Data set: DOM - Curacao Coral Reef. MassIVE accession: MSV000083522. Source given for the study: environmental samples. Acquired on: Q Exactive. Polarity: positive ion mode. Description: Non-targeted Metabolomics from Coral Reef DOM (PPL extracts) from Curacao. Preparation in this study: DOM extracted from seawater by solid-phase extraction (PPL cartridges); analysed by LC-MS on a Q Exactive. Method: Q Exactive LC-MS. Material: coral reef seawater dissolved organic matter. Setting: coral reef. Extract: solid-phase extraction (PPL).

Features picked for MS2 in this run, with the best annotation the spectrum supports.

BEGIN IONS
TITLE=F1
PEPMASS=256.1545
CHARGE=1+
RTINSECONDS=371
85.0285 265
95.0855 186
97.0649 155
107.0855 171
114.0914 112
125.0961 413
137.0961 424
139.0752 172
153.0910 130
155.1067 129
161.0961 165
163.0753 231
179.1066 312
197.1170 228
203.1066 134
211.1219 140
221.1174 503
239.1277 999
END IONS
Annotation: The ion is C13H22NO4+.
Annotated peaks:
- 85.0285 C4H5O2+
- 95.0855 C7H11+
- 97.0649 C6H9O+
- 107.0855 C8H11+
- 125.0961 C8H13O+
- 137.0961 C9H13O+
- 139.0752 C8H11O2+
- 153.0910 C9H13O2+
- 155.1067 C9H15O2+
- 161.0961 C11H13O+ loss of C2H9NO3
- 163.0753 C10H11O2+ loss of C3H11NO2
- 179.1066 C11H15O2+ loss of C2H7NO2
- 197.1170 C11H17O3+ loss of C2H5NO
- 203.1066 C13H15O2+ loss of 2 H2O + NH3
- 221.1174 C13H17O3+ loss of H2O + NH3
- 239.1277 C13H19O4+ loss of NH3

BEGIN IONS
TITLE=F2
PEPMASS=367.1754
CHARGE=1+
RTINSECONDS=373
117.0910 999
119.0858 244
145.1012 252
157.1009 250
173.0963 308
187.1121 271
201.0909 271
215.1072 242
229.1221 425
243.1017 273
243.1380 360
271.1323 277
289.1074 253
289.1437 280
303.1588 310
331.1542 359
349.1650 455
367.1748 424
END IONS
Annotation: Ion C19H27O7+, likely [M+H]+ of C19H26O7; structure open.
Annotated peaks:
- 117.0910 C6H13O2+
- 119.0858 C9H11+
- 145.1012 C11H13+
- 157.1009 C12H13+
- 173.0963 C12H13O+
- 187.1121 C13H15O+
- 201.0909 C13H13O2+
- 215.1072 C14H15O2+
- 229.1221 C15H17O2+
- 243.1380 C16H19O2+
- 271.1323 C17H19O3+ loss of C2H8O4
- 289.1074 C16H17O5+ loss of C3H10O2
- 289.1437 C17H21O4+ loss of C2H6O3
- 303.1588 C18H23O4+ loss of CH2O2 + H2O
- 331.1542 C19H23O5+ loss of 2 H2O
- 349.1650 C19H25O6+ loss of H2O
- 367.1748 precursor

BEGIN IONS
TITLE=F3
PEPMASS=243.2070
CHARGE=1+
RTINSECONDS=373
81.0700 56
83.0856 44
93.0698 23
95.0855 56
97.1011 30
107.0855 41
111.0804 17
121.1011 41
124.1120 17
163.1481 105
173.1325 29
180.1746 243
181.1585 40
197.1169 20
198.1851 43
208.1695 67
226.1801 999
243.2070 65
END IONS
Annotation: Ion C13H27N2O2+, likely [M+H]+ of C13H26N2O2; structure open. Class: Fatty Acyls.
Candidates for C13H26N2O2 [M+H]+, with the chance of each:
- tridecanediamide, NC(=O)CCCCCCCCCCCC(N)=O 39%
- not listed 61%
Annotated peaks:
- 81.0700 C6H9+
- 83.0856 C6H11+
- 95.0855 C7H11+
- 107.0855 C8H11+
- 121.1011 C9H13+
- 163.1481 C12H19+ loss of CH8N2O2
- 180.1746 C12H22N+ loss of CH5NO2
- 181.1585 C12H21O+ loss of CH6N2O
- 198.1851 C12H24NO+ loss of CH3NO
- 208.1695 C13H22NO+ loss of H2O + NH3
- 226.1801 C13H24NO2+ loss of NH3
- 243.2070 precursor

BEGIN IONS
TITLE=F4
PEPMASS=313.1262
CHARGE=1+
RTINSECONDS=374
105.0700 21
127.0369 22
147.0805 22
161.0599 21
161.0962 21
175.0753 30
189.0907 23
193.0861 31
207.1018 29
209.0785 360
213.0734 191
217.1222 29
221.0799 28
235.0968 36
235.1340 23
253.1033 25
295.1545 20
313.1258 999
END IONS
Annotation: Ion C13H22NaO7+, likely [M+Na]+ of C13H22O7; structure open.
Candidates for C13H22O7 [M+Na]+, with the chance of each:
- COC(=O)CC(C)OC(=O)CC(C)OC(=O)CC(C)O 11%
- not listed 89%
Annotated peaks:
- 105.0700 C8H9+
- 127.0369 C4H8NaO3+
- 147.0805 C10H11O+
- 161.0599 C10H9O2+
- 161.0962 C11H13O+
- 175.0753 C11H11O2+
- 189.0907 C12H13O2+
- 193.0861 C11H13O3+
- 207.1018 C12H15O3+
- 209.0785 C9H14NaO4+
- 213.0734 C8H14NaO5+
- 221.0799 C12H13O4+ loss of CH9NaO3
- 235.0968 C13H15O4+ loss of H7NaO3
- 313.1258 precursor

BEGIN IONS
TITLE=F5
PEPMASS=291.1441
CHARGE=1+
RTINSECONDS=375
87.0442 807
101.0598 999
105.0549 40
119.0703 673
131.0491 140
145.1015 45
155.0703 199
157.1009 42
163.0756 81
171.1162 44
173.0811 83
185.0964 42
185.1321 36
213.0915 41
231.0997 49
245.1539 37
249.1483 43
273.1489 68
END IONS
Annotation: Ion C13H23O7+, likely [M+H]+ of C13H22O7; structure open.
Annotated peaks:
- 87.0442 C4H7O2+
- 101.0598 C5H9O2+
- 105.0549 C4H9O3+
- 119.0703 C5H11O3+
- 131.0491 C9H7O+
- 145.1015 C11H13+
- 155.0703 C8H11O3+
- 157.1009 C12H13+
- 163.0756 C10H11O2+
- 173.0811 C8H13O4+

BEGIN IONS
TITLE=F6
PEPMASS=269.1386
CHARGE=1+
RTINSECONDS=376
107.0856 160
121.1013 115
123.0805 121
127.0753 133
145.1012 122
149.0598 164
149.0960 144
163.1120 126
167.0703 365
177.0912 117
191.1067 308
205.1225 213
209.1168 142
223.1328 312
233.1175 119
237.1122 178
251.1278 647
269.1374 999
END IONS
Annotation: The ion is C14H21O5+.
Annotated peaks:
- 107.0856 C8H11+
- 121.1013 C9H13+
- 123.0805 C8H11O+
- 127.0753 C7H11O2+
- 145.1012 C11H13+
- 149.0598 C9H9O2+
- 149.0960 C10H13O+
- 163.1120 C11H15O+
- 167.0703 C9H11O3+
- 177.0912 C11H13O2+ loss of C3H8O3
- 191.1067 C12H15O2+ loss of C2H6O3
- 205.1225 C13H17O2+ loss of CH2O2 + H2O
- 209.1168 C12H17O3+ loss of C2H4O2
- 223.1328 C13H19O3+ loss of CH2O2
- 233.1175 C14H17O3+ loss of 2 H2O
- 237.1122 C13H17O4+ loss of CH4O
- 251.1278 C14H19O4+ loss of H2O
- 269.1374 precursor

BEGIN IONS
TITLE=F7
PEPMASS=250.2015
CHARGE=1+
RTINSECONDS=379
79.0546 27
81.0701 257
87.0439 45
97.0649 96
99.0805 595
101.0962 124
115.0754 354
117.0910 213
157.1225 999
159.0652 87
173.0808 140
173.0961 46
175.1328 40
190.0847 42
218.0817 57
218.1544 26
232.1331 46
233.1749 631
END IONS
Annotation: Ion C12H28NO4+, likely [M+NH4]+ of C12H24O4; structure open.
Annotated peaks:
- 81.0701 C6H9+
- 87.0439 C4H7O2+
- 97.0649 C6H9O+
- 99.0805 C6H11O+
- 101.0962 C6H13O+
- 115.0754 C6H11O2+
- 117.0910 C6H13O2+
- 157.1225 C9H17O2+ loss of C3H11NO2
- 175.1328 C9H19O3+ loss of C3H9NO
- 233.1749 C12H25O4+ loss of NH3

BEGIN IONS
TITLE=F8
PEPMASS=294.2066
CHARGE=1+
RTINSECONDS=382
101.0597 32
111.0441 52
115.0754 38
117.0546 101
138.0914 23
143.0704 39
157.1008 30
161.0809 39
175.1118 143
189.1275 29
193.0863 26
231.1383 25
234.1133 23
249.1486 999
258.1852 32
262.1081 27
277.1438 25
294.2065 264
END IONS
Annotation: The ion is C17H28NO3+.
Annotated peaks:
- 111.0441 C6H7O2+
- 117.0546 C5H9O3+
- 175.1118 C12H15O+
- 249.1486 C15H21O3+ loss of C2H7N
- 294.2065 precursor

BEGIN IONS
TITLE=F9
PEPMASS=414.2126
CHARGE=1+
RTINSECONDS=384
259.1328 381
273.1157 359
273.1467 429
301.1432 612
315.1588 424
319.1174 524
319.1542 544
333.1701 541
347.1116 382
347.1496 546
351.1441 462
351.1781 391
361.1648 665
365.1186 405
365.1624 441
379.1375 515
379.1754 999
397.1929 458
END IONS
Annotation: Ion C20H32NO8+, likely [M+NH4]+ of C20H28O8; structure open.
Annotated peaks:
- 301.1432 C18H21O4+
- 315.1588 C19H23O4+ loss of CH9NO4
- 319.1174 C17H19O6+ loss of C3H13NO2
- 319.1542 C18H23O5+ loss of C2H9NO3
- 333.1701 C19H25O5+ loss of CH7NO3
- 347.1496 C19H23O6+ loss of CH9NO2
- 351.1441 C18H23O7+ loss of C2H9NO
- 361.1648 C20H25O6+ loss of 2 H2O + NH3
- 379.1754 C20H27O7+ loss of H2O + NH3

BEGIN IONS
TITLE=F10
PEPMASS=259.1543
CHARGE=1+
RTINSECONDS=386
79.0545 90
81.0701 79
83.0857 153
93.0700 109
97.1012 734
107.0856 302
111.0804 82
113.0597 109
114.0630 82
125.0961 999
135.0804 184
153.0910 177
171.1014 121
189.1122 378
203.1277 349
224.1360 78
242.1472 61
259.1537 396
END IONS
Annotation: The ion is C13H23O5+.
Annotated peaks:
- 79.0545 C6H7+
- 81.0701 C6H9+
- 83.0857 C6H11+
- 93.0700 C7H9+
- 97.1012 C7H13+
- 107.0856 C8H11+
- 111.0804 C7H11O+
- 113.0597 C6H9O2+
- 125.0961 C8H13O+
- 135.0804 C9H11O+
- 153.0910 C9H13O2+
- 171.1014 C9H15O3+ loss of C4H8O2
- 189.1122 C9H17O4+ loss of C4H6O
- 203.1277 C10H19O4+ loss of C3H4O
- 259.1537 precursor

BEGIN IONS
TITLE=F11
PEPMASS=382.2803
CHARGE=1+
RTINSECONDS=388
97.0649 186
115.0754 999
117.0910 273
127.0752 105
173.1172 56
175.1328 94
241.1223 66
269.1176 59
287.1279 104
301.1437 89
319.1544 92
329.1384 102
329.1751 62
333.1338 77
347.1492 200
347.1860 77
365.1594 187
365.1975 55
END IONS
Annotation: Ion C18H40NO7+, likely [M+NH4]+ of C18H36O7; structure open.
Annotated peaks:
- 97.0649 C6H9O+
- 115.0754 C6H11O2+
- 117.0910 C6H13O2+
- 127.0752 C7H11O2+
- 173.1172 C9H17O3+
- 175.1328 C9H19O3+

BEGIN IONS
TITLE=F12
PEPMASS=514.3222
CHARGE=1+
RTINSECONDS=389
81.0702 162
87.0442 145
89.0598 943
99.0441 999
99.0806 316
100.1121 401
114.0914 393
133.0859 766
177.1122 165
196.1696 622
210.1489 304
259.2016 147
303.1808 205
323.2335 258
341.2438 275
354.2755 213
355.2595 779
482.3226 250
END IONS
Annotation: The ion is C23H48NO11+.
Annotated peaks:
- 81.0702 C6H9+
- 87.0442 C4H7O2+
- 89.0598 C4H9O2+
- 99.0441 C5H7O2+
- 99.0806 C6H11O+
- 133.0859 C6H13O3+
- 177.1122 C8H17O4+
- 196.1696 C12H22NO+
- 210.1489 C12H20NO2+

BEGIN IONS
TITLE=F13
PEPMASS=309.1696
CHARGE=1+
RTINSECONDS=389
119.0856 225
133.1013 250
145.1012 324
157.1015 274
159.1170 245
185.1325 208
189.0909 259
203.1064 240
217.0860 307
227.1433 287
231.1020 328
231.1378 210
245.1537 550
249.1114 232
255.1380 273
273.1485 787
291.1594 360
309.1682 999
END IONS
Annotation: Ion C17H25O5+, likely [M+H]+ of C17H24O5; structure open.
Annotated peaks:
- 119.0856 C9H11+
- 133.1013 C10H13+
- 145.1012 C11H13+
- 157.1015 C12H13+
- 159.1170 C12H15+
- 185.1325 C14H17+
- 189.0909 C12H13O2+
- 203.1064 C13H15O2+
- 227.1433 C16H19O+ loss of CH6O4
- 231.1020 C14H15O3+ loss of C3H10O2
- 231.1378 C15H19O2+ loss of C2H6O3
- 245.1537 C16H21O2+ loss of CH2O2 + H2O
- 249.1114 C14H17O4+ loss of C3H8O
- 255.1380 C17H19O2+ loss of 3 H2O
- 273.1485 C17H21O3+ loss of 2 H2O
- 291.1594 C17H23O4+ loss of H2O
- 309.1682 precursor

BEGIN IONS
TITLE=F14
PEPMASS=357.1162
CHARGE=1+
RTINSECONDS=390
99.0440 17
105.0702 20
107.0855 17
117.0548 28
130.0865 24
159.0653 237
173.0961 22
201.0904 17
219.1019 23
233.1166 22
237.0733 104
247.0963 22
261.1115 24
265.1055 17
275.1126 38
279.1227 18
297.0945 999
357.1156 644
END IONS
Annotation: Ion C14H22NaO9+, likely [M+Na]+ of C14H22O9; structure open.
Candidates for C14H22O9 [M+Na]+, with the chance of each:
- [2-acetyloxy-3-(2,3-diacetyloxypropoxy)propyl] acetate, CC(=O)OCC(COCC(COC(C)=O)OC(C)=O)OC(C)=O 43%
- CC(=O)OCC(COC(C)=O)OCC(COC(C)=O)OC(C)=O 13%
- CC(=O)OCC(COC(C)=O)OC(COC(C)=O)COC(C)=O 9%
- not listed 35%
Annotated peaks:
- 159.0653 C7H11O4+
- 237.0733 C10H14NaO5+
- 297.0945 C12H18NaO7+ loss of C2H4O2
- 357.1156 precursor

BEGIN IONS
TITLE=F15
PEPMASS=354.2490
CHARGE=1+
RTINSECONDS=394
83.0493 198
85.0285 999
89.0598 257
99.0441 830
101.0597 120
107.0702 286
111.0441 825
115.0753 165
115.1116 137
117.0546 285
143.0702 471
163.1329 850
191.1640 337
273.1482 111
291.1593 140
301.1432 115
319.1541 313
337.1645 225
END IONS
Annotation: Ion C16H36NO7+, likely [M+NH4]+ of C16H32O7; structure open.
Annotated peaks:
- 83.0493 C5H7O+
- 85.0285 C4H5O2+
- 89.0598 C4H9O2+
- 99.0441 C5H7O2+
- 101.0597 C5H9O2+
- 107.0702 C4H11O3+
- 111.0441 C6H7O2+
- 115.0753 C6H11O2+
- 115.1116 C7H15O+
- 117.0546 C5H9O3+
- 143.0702 C7H11O3+
- 163.1329 C8H19O3+
- 191.1640 C10H23O3+

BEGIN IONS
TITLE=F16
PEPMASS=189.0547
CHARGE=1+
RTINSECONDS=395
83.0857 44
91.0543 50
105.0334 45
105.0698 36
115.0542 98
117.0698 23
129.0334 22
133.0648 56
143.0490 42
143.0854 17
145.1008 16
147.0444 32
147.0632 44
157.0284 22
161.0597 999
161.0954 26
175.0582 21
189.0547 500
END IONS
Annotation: The ion is C11H9O3+.
Annotated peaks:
- 91.0543 C7H7+ loss of C4H2O3
- 105.0334 C7H5O+ loss of C4H4O2
- 115.0542 C9H7+ loss of C2H2O3
- 133.0648 C9H9O+ loss of C2O2
- 143.0490 C10H7O+ loss of CH2O2
- 161.0597 C10H9O2+ loss of CO
- 189.0547 precursor

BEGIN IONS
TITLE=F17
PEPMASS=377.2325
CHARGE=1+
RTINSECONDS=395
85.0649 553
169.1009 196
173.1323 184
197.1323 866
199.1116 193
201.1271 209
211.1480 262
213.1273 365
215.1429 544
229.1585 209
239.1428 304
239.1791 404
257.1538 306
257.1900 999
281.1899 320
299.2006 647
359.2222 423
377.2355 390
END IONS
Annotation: The ion is C22H33O5+.
Annotated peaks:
- 85.0649 C5H9O+
- 169.1009 C13H13+
- 173.1323 C13H17+
- 197.1323 C15H17+
- 199.1116 C14H15O+
- 201.1271 C14H17O+
- 211.1480 C16H19+
- 213.1273 C15H17O+
- 215.1429 C15H19O+
- 229.1585 C16H21O+
- 239.1791 C18H23+
- 257.1538 C17H21O2+
- 257.1900 C18H25O+
- 281.1899 C20H25O+ loss of C2H8O4
- 299.2006 C20H27O2+ loss of C2H6O3
- 359.2222 C22H31O4+ loss of H2O
- 377.2355 precursor

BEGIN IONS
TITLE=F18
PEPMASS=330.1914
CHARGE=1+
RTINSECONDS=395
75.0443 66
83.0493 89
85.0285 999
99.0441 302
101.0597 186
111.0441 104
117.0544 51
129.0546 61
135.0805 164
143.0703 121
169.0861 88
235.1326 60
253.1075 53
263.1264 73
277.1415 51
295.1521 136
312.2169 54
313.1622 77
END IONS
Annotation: Ion C16H28NO6+, likely [M+NH4]+ of C16H24O6; structure open.
Annotated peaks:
- 75.0443 C3H7O2+
- 83.0493 C5H7O+
- 85.0285 C4H5O2+
- 99.0441 C5H7O2+
- 101.0597 C5H9O2+
- 111.0441 C6H7O2+
- 117.0544 C5H9O3+
- 129.0546 C6H9O3+
- 135.0805 C9H11O+
- 143.0703 C7H11O3+
- 169.0861 C9H13O3+
- 235.1326 C14H19O3+ loss of C2H9NO3
- 253.1075 C13H17O5+ loss of C3H11NO

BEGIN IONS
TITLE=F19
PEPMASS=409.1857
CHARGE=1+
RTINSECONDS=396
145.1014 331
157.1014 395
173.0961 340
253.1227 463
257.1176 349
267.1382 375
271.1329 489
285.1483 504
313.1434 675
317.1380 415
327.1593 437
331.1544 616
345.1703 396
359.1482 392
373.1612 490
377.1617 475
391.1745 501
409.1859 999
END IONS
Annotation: Ion C21H29O8+, likely [M+H]+ of C21H28O8; structure open.
Annotated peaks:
- 145.1014 C11H13+
- 157.1014 C12H13+
- 173.0961 C12H13O+
- 257.1176 C16H17O3+
- 267.1382 C18H19O2+
- 271.1329 C17H19O3+
- 285.1483 C18H21O3+
- 313.1434 C19H21O4+ loss of C2H8O4
- 317.1380 C18H21O5+ loss of C3H8O3
- 327.1593 C20H23O4+ loss of CH6O4
- 331.1544 C19H23O5+ loss of C2H6O3
- 345.1703 C20H25O5+ loss of CH2O2 + H2O
- 359.1482 C20H23O6+ loss of CH6O2
- 391.1745 C21H27O7+ loss of H2O
- 409.1859 precursor

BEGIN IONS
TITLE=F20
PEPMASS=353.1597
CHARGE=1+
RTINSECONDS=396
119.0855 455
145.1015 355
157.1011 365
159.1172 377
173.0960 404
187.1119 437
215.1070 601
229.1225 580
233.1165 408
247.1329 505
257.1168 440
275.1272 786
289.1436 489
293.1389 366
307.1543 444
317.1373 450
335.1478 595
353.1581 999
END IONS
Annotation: Ion C18H25O7+, likely [M+H]+ of C18H24O7; structure open.
Annotated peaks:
- 119.0855 C9H11+
- 145.1015 C11H13+
- 157.1011 C12H13+
- 159.1172 C12H15+
- 173.0960 C12H13O+
- 187.1119 C13H15O+
- 215.1070 C14H15O2+
- 229.1225 C15H17O2+
- 233.1165 C14H17O3+
- 247.1329 C15H19O3+
- 257.1168 C16H17O3+ loss of C2H8O4
- 275.1272 C16H19O4+ loss of C2H6O3
- 289.1436 C17H21O4+ loss of CH2O2 + H2O
- 293.1389 C16H21O5+ loss of C2H4O2
- 307.1543 C17H23O5+ loss of CH2O2
- 317.1373 C18H21O5+ loss of 2 H2O
- 335.1478 C18H23O6+ loss of H2O
- 353.1581 precursor
